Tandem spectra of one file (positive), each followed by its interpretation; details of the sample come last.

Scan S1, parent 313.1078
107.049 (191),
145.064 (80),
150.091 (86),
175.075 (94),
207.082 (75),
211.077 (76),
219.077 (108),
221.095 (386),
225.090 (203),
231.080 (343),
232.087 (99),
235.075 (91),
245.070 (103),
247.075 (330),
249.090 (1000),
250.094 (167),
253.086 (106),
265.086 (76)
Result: Fragment formulas: 249.090 C17H13O2+, 231.080 C17H11O+, 221.095 C16H13O+. Likely formula C18H16O5 ([M+H]+, ion C18H17O5+). (p = 0.91). tR 218 s.

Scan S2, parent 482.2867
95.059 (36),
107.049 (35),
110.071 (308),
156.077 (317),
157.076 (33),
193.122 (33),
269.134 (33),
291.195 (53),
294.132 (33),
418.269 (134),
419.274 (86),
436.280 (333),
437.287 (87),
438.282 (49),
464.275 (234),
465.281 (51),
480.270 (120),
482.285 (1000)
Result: Composition C24H40N3O7+; not identified further. (p = 0.93). tR 221 s.

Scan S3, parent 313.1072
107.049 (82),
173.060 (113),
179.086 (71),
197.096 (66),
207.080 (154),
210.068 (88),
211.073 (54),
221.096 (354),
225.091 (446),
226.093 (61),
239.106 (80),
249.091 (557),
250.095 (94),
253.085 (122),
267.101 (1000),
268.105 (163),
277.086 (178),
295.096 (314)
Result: Fragments: 267.101 C17H15O3+, 249.091 C17H13O2+. Composition C18H17O5+; not identified further. (p = 1.00). tR 222 s.

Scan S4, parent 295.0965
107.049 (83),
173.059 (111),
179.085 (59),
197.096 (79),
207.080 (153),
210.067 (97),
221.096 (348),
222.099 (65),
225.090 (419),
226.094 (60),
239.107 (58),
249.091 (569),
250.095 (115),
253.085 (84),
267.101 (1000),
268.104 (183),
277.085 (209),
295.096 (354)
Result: Composition C18H15O4+; not identified further. (p = 1.00). tR 222 s.

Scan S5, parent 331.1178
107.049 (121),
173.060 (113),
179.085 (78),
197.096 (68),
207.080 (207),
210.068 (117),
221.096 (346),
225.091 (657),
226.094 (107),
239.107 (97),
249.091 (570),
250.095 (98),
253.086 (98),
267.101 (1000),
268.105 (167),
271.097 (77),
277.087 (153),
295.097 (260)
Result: Likely formula C18H18O6 ([M+H]+, ion C18H19O6+). (p = 1.00). tR 225 s.

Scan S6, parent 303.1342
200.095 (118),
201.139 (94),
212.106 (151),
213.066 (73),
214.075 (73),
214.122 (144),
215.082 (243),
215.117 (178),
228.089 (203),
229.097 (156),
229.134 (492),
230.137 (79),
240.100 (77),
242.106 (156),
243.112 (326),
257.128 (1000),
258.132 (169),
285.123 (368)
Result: Fragments: 285.123 C16H17N2O3+, 257.128 C15H17N2O2+, 243.112 C14H15N2O2+, 229.134 C14H17N2O+. Likely formula C16H18N2O4 ([M+H]+, ion C16H19N2O4+). (p = 0.97). tR 236 s.
Possible structures for C16H18N2O4 [M+H]+ (probability): C=CC1=C(C)C(=O)NC1=CC1=C(C)C(CCC(=O)O)C(=O)N1 14%; C=CC1=C(C)C(=CC2=C(C)C(CCC(=O)O)C(=O)N2)NC1=O 13%; not listed 73%

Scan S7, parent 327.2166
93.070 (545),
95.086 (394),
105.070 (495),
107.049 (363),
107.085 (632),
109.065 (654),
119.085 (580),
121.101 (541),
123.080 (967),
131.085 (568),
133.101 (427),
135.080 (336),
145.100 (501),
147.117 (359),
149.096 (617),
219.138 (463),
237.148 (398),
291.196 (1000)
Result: Composition C18H31O5+; not identified further. (p = 0.98). tR 245 s.

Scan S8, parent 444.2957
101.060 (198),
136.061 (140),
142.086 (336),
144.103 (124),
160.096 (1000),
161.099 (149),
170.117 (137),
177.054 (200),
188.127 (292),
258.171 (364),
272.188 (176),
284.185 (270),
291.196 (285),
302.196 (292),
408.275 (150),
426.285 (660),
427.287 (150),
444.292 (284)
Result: Ion formula probably C23H42NO7+. (p = 0.90). tR 247 s.

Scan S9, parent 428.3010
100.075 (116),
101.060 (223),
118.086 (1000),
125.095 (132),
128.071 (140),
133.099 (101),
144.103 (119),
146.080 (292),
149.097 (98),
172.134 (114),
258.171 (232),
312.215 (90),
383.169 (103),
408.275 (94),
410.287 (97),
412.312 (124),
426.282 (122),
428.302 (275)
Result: Main product ions: 258.171 C13H24NO4+, 146.080 C6H12NO3+, 118.086 C5H12NO2+, 101.060 C5H9O2+. Composition C23H42NO6+; not identified further. (p = 0.95). tR 249 s.

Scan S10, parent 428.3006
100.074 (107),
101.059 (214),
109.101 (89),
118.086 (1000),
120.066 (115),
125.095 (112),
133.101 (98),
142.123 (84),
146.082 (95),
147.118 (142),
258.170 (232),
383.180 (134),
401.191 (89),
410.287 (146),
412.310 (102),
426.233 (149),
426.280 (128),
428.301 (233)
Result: Composition C23H42NO6+; not identified further. (p = 0.96). tR 250 s.

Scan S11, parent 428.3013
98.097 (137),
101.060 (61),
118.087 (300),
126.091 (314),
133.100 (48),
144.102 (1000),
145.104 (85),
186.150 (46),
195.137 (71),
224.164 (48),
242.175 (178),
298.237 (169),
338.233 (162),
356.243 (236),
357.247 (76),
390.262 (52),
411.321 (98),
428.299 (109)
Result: Ion formula probably C23H42NO6+. (p = 0.70). tR 259 s.

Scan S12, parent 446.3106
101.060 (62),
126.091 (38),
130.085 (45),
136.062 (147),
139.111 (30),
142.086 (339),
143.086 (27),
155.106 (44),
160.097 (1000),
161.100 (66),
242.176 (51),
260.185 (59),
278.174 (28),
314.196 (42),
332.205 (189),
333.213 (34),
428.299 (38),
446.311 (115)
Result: Ion formula probably C23H44NO7+. Another ion of the same compound would help confirm this. (p = 0.53). tR 261 s.

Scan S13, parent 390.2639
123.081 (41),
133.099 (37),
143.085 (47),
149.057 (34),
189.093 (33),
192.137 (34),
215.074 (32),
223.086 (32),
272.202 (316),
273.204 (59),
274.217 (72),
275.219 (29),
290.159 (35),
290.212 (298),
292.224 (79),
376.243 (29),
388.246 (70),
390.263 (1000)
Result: Composition C23H36NO4+; not identified further. (p = 0.97). tR 273 s.

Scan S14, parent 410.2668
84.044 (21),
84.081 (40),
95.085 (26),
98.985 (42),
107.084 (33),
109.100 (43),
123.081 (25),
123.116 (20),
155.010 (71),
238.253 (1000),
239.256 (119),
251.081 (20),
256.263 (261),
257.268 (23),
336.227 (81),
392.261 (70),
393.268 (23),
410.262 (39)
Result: Main product ions: 256.263 C16H34NO+, 238.253 C16H32N+, 155.010 C3H8O5P+. Lipid LPE O-14:1 (C19H40NO6P, [M+H]+); chains and positions are not fixed. (p = 0.92). tR 361 s.

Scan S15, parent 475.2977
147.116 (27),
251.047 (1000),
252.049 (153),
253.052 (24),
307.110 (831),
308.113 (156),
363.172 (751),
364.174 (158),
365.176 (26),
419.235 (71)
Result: Assigned ions: 419.235 C24H36O4P+, 363.172 C20H28O4P+, 307.110 C16H20O4P+, 251.047 C12H12O4P+. Likely formula C28H43O4P ([M+H]+, ion C28H44O4P+). Likely class: Organic phosphoric acids and derivatives. (p = 0.90). tR 482 s.
Possible structures for C28H43O4P [M+H]+ (probability): bis(2,4-ditert-butylphenyl) hydrogen phosphate, CC(C)(C)c1ccc(OP(=O)(O)Oc2ccc(C(C)(C)C)cc2C(C)(C)C)c(C(C)(C)C)c1 30%; bis(2,6-ditert-butylphenyl) hydrogen phosphate, CC(C)(C)c1cccc(C(C)(C)C)c1OP(=O)(O)Oc1c(C(C)(C)C)cccc1C(C)(C)C 7%; CC(C)(C)CC(C)(C)c1ccc(OP(=O)(O)Oc2ccc(C(C)(C)CC(C)(C)C)cc2)cc1 4%; bis(3,5-ditert-butylphenyl) hydrogen phosphate, CC(C)(C)c1cc(OP(=O)(O)Oc2cc(C(C)(C)C)cc(C(C)(C)C)c2)cc(C(C)(C)C)c1 3%; not listed 56%

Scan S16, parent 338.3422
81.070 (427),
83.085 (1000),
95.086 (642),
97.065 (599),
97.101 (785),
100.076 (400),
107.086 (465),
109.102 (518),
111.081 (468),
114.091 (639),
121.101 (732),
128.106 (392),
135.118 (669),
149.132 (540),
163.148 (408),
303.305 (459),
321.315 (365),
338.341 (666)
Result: Composition C22H44NO+; not identified further. Likely class: Fatty Acyls. (p = 1.00). tR 545 s.

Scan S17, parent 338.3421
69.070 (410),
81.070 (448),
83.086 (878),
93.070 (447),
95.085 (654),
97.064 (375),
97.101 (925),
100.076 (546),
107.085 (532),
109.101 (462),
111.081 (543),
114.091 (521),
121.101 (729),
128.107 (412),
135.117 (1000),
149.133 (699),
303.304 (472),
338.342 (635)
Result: Composition C22H44NO+; not identified further. Likely class: Fatty Acyls. (p = 1.00). tR 547 s.

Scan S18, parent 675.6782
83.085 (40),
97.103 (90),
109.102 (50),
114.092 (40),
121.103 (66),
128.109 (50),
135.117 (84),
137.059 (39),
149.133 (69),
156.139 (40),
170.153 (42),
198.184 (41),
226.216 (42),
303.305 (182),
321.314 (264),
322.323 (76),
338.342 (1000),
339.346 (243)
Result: Composition C44H87N2O2+; not identified further. Likely class: Fatty Acyls. (p = 0.99). tR 550 s.

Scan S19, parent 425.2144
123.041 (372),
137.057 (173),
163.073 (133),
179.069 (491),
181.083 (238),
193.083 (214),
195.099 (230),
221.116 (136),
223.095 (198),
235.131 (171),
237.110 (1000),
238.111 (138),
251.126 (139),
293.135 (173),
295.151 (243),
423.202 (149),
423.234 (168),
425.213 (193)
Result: Likely formula C20H34O8 ([M+Na]+, ion C20H34NaO8+). (p = 0.90). tR 676 s.

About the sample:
Source: Ceratotherium simum simum
Instrument: maXis
Preparation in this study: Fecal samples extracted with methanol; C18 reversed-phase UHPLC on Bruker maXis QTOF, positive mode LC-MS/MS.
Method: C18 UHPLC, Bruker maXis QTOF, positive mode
Extract: methanol
Material: feces
Project: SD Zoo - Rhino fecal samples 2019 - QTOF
